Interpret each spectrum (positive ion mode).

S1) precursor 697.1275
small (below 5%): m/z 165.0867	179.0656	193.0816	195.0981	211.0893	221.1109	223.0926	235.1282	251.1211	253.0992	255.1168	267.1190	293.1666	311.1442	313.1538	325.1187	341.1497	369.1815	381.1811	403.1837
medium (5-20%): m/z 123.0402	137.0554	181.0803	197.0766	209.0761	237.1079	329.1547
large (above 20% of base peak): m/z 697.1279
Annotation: Unassigned. Retention time: 630 s.

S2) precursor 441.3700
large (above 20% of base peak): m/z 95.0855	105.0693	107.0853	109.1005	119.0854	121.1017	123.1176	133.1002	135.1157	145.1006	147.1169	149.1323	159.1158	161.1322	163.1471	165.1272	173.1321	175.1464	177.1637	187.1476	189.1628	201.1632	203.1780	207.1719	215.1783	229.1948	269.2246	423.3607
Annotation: [M+H]+ of Soyaspongenol C (C30H48O2); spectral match. CC1(C)C=CC2(C)CCC3(C)C(=CCC4C5(C)CCC(O)C(C)(CO)C5CCC43C)C2C1. Retention time: 443 s.
Annotated peaks: 423.3607 C30H47O+ loss of H2O; 269.2246 C20H29+ loss of C10H20O2; 229.1948 C17H25+; 215.1783 C16H23+; 203.1780 C15H23+; 201.1632 C15H21+; 189.1628 C14H21+; 187.1476 C14H19+; 177.1637 C13H21+; 175.1464 C13H19+; 173.1321 C13H17+; 163.1471 C12H19+; 161.1322 C12H17+; 159.1158 C12H15+; 149.1323 C11H17+; 147.1169 C11H15+; 145.1006 C11H13+; 135.1157 C10H15+; 133.1002 C10H13+; 123.1176 C9H15+; 121.1017 C9H13+; 119.0854 C9H11+; 109.1005 C8H13+; 107.0853 C8H11+; 105.0693 C8H9+; 95.0855 C7H11+

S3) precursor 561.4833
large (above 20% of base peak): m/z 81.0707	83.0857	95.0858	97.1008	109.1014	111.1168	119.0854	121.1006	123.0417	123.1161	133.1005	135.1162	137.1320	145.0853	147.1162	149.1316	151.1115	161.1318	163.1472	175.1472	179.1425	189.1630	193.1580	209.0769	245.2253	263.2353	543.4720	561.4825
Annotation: The ion is C36H65O4+. Class: Fatty Acyls. Confidence 1.00. Retention time: 482 s.
Annotated peaks: 561.4825 C36H65O4+ precursor; 543.4720 C36H63O3+ loss of H2O; 263.2353 C18H31O+; 245.2253 C18H29+; 193.1580 C13H21O+; 189.1630 C14H21+; 179.1425 C12H19O+; 175.1472 C13H19+; 163.1472 C12H19+; 161.1318 C12H17+; 151.1115 C10H15O+; 149.1316 C11H17+; 147.1162 C11H15+; 145.0853 C7H13O3+; 137.1320 C10H17+; 135.1162 C10H15+; 133.1005 C10H13+; 123.1161 C9H15+; 121.1006 C9H13+; 119.0854 C9H11+; 111.1168 C8H15+; 109.1014 C8H13+; 97.1008 C7H13+; 95.0858 C7H11+; 83.0857 C6H11+; 81.0707 C6H9+

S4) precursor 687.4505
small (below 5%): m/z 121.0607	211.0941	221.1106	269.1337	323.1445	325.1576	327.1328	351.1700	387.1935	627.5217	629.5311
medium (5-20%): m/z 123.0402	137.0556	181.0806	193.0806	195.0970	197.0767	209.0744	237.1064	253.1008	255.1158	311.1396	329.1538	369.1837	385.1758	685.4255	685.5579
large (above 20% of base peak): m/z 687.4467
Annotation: Not annotated. Retention time: 601 s.

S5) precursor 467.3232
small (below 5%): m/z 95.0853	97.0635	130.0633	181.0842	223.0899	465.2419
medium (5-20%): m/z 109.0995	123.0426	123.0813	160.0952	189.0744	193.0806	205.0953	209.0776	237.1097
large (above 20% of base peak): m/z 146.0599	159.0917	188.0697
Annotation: Tentative: FA 18:2 amide of tryptophan (C29H42N2O3, [M+H]+). Retention time: 469 s.
Annotated peaks: 205.0953 C11H13N2O2+; 188.0697 C11H10NO2+; 159.0917 C10H11N2+; 146.0599 C9H8NO+; 95.0853 C7H11+

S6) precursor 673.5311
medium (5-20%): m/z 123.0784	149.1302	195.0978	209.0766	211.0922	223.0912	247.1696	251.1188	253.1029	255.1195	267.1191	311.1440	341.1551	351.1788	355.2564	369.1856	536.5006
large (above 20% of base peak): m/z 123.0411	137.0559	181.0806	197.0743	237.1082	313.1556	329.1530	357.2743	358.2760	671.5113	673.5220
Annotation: Unassigned. Retention time: 568 s.

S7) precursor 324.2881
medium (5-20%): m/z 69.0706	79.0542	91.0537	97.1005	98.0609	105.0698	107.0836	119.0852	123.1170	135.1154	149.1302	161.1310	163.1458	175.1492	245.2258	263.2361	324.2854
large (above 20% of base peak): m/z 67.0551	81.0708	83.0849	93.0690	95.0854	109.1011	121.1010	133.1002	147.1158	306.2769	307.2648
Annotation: The ion is C20H38NO2+. Confidence 1.00. Retention time: 432 s.
Annotated peaks: 307.2648 C20H35O2+ loss of NH3; 306.2769 C20H36NO+ loss of H2O; 263.2361 C18H31O+ loss of C2H7NO; 245.2258 C18H29+ loss of C2H9NO2; 175.1492 C13H19+ loss of C7H19NO2; 161.1310 C12H17+ loss of C8H21NO2; 147.1158 C11H15+ loss of C9H23NO2; 135.1154 C10H15+ loss of C10H23NO2; 133.1002 C10H13+ loss of C10H25NO2; 123.1170 C9H15+; 121.1010 C9H13+; 119.0852 C9H11+; 109.1011 C8H13+; 105.0698 C8H9+; 98.0609 C5H8NO+; 97.1005 C7H13+; 95.0854 C7H11+; 93.0690 C7H9+; 91.0537 C7H7+; 83.0849 C6H11+; 81.0708 C6H9+; 79.0542 C6H7+; 69.0706 C5H9+; 67.0551 C5H7+

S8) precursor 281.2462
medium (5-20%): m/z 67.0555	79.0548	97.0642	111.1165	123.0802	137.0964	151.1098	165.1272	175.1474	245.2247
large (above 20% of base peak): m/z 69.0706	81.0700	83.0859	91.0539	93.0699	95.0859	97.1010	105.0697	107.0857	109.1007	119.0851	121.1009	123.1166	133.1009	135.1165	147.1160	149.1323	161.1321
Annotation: The ion is C18H33O2+. Confidence 1.00. Retention time: 481 s.
Annotated peaks: 245.2247 C18H29+ loss of 2 H2O; 165.1272 C11H17O+ loss of C7H16O; 149.1323 C11H17+ loss of C7H16O2; 147.1160 C11H15+ loss of C7H18O2; 137.0964 C9H13O+ loss of C9H20O; 135.1165 C10H15+ loss of C8H18O2; 133.1009 C10H13+ loss of C8H20O2; 123.1166 C9H15+ loss of C9H18O2; 123.0802 C8H11O+ loss of C10H22O; 121.1009 C9H13+ loss of C9H20O2; 119.0851 C9H11+ loss of C9H22O2; 111.1165 C8H15+ loss of C10H18O2; 109.1007 C8H13+ loss of C10H20O2; 107.0857 C8H11+ loss of C10H22O2; 105.0697 C8H9+ loss of C10H24O2; 97.1010 C7H13+ loss of C11H20O2; 97.0642 C6H9O+ loss of C12H24O; 95.0859 C7H11+ loss of C11H22O2; 93.0699 C7H9+ loss of C11H24O2; 91.0539 C7H7+ loss of C11H26O2; 83.0859 C6H11+ loss of C12H22O2; 81.0700 C6H9+; 79.0548 C6H7+; 69.0706 C5H9+; 67.0555 C5H7+

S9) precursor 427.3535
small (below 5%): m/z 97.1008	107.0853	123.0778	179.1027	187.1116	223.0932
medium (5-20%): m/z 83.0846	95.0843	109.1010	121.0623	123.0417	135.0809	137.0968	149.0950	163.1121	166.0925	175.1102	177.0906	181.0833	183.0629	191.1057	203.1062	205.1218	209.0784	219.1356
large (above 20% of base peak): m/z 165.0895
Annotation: The ion is C29H47O2+. Confidence 0.94. Retention time: 492 s.
Possible structures for C29H46O2 [M+H]+ (probability): CC(C)=CCCC(C)=CCCC(C)CCCC1(C)CCc2c(C)c(O)c(C)c(C)c2O1 (0.48); other (0.52)
Annotated peaks: 205.1218 C13H17O2+; 203.1062 C13H15O2+; 191.1057 C12H15O2+; 187.1116 C13H15O+; 177.0906 C11H13O2+; 175.1102 C12H15O+; 165.0895 C10H13O2+; 163.1121 C11H15O+; 149.0950 C10H13O+; 137.0968 C9H13O+; 135.0809 C9H11O+; 109.1010 C8H13+; 107.0853 C8H11+; 97.1008 C7H13+; 95.0843 C7H11+; 83.0846 C6H11+

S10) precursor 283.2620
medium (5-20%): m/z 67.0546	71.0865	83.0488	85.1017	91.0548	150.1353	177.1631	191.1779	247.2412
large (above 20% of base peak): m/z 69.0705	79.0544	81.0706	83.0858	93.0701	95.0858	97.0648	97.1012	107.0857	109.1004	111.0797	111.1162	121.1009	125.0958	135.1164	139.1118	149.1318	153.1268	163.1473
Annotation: Ion C18H35O2+, likely [M+H]+ of C18H34O2; structure open. Class: Fatty Acyls. Confidence 0.86. Retention time: 430 s.
Annotated peaks: 247.2412 C18H31+ loss of 2 H2O; 153.1268 C10H17O+ loss of C8H18O; 149.1318 C11H17+ loss of C7H18O2; 139.1118 C9H15O+ loss of C9H20O; 135.1164 C10H15+ loss of C8H20O2; 125.0958 C8H13O+ loss of C10H22O; 121.1009 C9H13+ loss of C9H22O2; 111.1162 C8H15+ loss of C10H20O2; 111.0797 C7H11O+ loss of C11H24O; 109.1004 C8H13+ loss of C10H22O2; 107.0857 C8H11+ loss of C10H24O2; 97.1012 C7H13+ loss of C11H22O2; 97.0648 C6H9O+ loss of C12H26O; 95.0858 C7H11+ loss of C11H24O2; 93.0701 C7H9+ loss of C11H26O2; 91.0548 C7H7+ loss of C11H28O2; 85.1017 C6H13+ loss of C12H22O2; 83.0858 C6H11+; 83.0488 C5H7O+; 81.0706 C6H9+; 79.0544 C6H7+; 71.0865 C5H11+; 69.0705 C5H9+; 67.0546 C5H7+

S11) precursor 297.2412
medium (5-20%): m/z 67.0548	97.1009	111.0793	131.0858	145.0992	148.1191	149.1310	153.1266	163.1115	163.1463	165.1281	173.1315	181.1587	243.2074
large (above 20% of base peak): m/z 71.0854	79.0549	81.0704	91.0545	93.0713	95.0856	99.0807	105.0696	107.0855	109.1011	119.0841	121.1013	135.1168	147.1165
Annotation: Ion C18H33O3+, likely [M+H]+ of C18H32O3; structure open. Confidence 0.79. Retention time: 422 s.
Annotated peaks: 181.1587 C12H21O+ loss of C6H12O2; 165.1281 C11H17O+ loss of C7H16O2; 163.1115 C11H15O+ loss of C7H18O2; 153.1266 C10H17O+ loss of C8H16O2; 149.1310 C11H17+ loss of C7H16O3; 147.1165 C11H15+ loss of C7H18O3; 135.1168 C10H15+ loss of C8H18O3; 131.0858 C10H11+ loss of C8H22O3; 121.1013 C9H13+ loss of C9H20O3; 119.0841 C9H11+ loss of C9H22O3; 111.0793 C7H11O+ loss of C11H22O2; 109.1011 C8H13+ loss of C10H20O3; 107.0855 C8H11+ loss of C10H22O3; 105.0696 C8H9+ loss of C10H24O3; 99.0807 C6H11O+ loss of C12H22O2; 97.1009 C7H13+; 95.0856 C7H11+; 93.0713 C7H9+; 91.0545 C7H7+; 81.0704 C6H9+; 79.0549 C6H7+; 71.0854 C5H11+; 67.0548 C5H7+

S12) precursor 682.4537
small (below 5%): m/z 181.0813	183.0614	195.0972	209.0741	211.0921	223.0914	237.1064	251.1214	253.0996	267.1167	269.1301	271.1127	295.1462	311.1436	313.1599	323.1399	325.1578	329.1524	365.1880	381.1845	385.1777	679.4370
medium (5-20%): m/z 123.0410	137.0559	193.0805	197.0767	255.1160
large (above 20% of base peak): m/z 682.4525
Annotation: Unknown. Retention time: 632 s.

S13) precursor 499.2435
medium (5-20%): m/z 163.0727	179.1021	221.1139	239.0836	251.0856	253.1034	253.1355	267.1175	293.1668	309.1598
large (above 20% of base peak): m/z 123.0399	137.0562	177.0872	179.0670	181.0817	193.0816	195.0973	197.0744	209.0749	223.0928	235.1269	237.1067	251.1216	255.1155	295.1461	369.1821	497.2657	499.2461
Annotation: Not annotated. Retention time: 681 s.

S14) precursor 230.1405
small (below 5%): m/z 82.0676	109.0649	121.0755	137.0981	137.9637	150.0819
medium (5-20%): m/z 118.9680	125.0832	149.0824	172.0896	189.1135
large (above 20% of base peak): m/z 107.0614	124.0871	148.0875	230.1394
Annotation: The ion is C12H16N5+. Class: Diazines. Confidence 1.00. Retention time: 733 s.
Annotated peaks: 230.1394 C12H16N5+ precursor; 189.1135 C10H13N4+ loss of C2H3N; 149.0824 C7H9N4+ loss of C5H7N; 148.0875 C8H10N3+ loss of C4H6N2; 125.0832 C5H9N4+ loss of C7H7N; 124.0871 C6H10N3+ loss of C6H6N2; 121.0755 C7H9N2+ loss of C5H7N3; 107.0614 C6H7N2+ loss of C6H9N3

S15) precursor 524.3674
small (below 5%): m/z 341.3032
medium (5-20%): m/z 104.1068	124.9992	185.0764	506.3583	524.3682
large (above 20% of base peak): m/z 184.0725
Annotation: lysophosphatidylcholine; LPC 18:0; C26H54NO7P; [M+H]+. Retention time: 435 s.
Annotated peaks: 524.3682 C26H55NO7P+ precursor; 506.3583 C26H53NO6P+ loss of H2O; 341.3032 C21H41O3+ loss of C5H14NO4P; 184.0725 C5H15NO4P+; 124.9992 C2H6O4P+; 104.1068 C5H14NO+

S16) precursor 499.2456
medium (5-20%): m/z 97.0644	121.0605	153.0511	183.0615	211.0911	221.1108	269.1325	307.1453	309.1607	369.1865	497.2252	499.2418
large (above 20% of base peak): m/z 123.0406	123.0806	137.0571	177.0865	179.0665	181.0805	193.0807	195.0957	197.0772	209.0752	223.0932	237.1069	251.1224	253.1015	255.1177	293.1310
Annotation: No annotation. Retention time: 581 s.

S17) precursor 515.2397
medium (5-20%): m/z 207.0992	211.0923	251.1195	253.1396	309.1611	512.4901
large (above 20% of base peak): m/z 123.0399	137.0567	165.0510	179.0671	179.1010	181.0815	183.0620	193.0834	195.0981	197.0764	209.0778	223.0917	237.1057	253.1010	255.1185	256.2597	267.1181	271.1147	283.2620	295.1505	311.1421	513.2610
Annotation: No annotation. Retention time: 692 s.

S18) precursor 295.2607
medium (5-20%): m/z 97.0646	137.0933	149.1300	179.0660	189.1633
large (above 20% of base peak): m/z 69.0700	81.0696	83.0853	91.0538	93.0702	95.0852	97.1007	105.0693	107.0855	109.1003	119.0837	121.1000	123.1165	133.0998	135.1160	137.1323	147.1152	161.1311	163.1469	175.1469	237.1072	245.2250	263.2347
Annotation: The ion is C19H35O2+. Confidence 1.00. Retention time: 536 s.
Annotated peaks: 263.2347 C18H31O+ loss of CH4O; 245.2250 C18H29+ loss of CH6O2; 163.1469 C12H19+ loss of C7H16O2; 161.1311 C12H17+ loss of C7H18O2; 147.1152 C11H15+ loss of C8H20O2; 137.1323 C10H17+ loss of C9H18O2; 135.1160 C10H15+ loss of C9H20O2; 133.0998 C10H13+ loss of C9H22O2; 123.1165 C9H15+ loss of C10H20O2; 121.1000 C9H13+ loss of C10H22O2; 109.1003 C8H13+ loss of C11H22O2; 107.0855 C8H11+ loss of C11H24O2; 105.0693 C8H9+ loss of C11H26O2; 97.1007 C7H13+ loss of C12H22O2; 97.0646 C6H9O+ loss of C13H26O; 95.0852 C7H11+; 93.0702 C7H9+; 91.0538 C7H7+; 83.0853 C6H11+; 81.0696 C6H9+; 69.0700 C5H9+

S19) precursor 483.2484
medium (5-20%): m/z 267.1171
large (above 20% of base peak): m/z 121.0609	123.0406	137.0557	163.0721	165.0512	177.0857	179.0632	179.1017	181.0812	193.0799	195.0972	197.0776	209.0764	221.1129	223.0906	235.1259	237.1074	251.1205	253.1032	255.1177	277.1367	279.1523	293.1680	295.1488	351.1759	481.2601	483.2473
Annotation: Unknown. Retention time: 627 s.

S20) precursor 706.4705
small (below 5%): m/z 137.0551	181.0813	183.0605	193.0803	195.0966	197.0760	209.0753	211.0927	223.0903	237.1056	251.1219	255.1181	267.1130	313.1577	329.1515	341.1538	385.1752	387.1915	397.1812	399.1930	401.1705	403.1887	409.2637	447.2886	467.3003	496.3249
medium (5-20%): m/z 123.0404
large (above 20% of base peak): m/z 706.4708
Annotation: No annotation. Retention time: 662 s.

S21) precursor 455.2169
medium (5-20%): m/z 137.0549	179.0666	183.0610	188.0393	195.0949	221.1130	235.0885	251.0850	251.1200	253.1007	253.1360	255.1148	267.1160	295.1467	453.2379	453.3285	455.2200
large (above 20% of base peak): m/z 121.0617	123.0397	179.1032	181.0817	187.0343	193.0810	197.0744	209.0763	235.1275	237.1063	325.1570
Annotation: No confident match or formula. Retention time: 603 s.

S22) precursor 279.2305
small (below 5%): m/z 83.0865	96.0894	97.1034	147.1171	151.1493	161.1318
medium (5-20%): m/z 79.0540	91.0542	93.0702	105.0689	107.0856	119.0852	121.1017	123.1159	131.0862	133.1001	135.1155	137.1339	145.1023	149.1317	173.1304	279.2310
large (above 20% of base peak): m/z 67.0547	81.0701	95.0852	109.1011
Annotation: Lipid FA 18:3 (C18H30O2, [M+H]+), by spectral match. Retention time: 458 s.
Annotated peaks: 279.2310 C18H31O2+ precursor; 161.1318 C12H17+ loss of C6H14O2; 151.1493 C11H19+ loss of C7H12O2; 149.1317 C11H17+ loss of C7H14O2; 147.1171 C11H15+ loss of C7H16O2; 145.1023 C11H13+ loss of C7H18O2; 137.1339 C10H17+ loss of C8H14O2; 135.1155 C10H15+ loss of C8H16O2; 133.1001 C10H13+ loss of C8H18O2; 131.0862 C10H11+ loss of C8H20O2; 123.1159 C9H15+ loss of C9H16O2; 121.1017 C9H13+ loss of C9H18O2; 119.0852 C9H11+ loss of C9H20O2; 109.1011 C8H13+ loss of C10H18O2; 107.0856 C8H11+ loss of C10H20O2; 105.0689 C8H9+ loss of C10H22O2; 95.0852 C7H11+ loss of C11H20O2; 93.0702 C7H9+ loss of C11H22O2; 91.0542 C7H7+ loss of C11H24O2; 83.0865 C6H11+ loss of C12H20O2; 81.0701 C6H9+ loss of C12H22O2; 79.0540 C6H7+; 67.0547 C5H7+

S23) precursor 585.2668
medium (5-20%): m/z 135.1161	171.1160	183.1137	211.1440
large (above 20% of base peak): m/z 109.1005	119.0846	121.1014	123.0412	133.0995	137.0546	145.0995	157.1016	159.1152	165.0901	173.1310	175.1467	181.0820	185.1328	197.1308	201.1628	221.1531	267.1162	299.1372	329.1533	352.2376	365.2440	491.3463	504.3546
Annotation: No annotation. Retention time: 533 s.

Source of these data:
Organism: Mus musculus
Acquired on: maXis
Preparation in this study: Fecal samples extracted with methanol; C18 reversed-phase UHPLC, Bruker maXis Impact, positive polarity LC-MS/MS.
Extract: methanol
Material: feces
Method: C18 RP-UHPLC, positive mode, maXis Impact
Project: SEED Mouse Fecal
Keywords: mouse, fecal, SEED
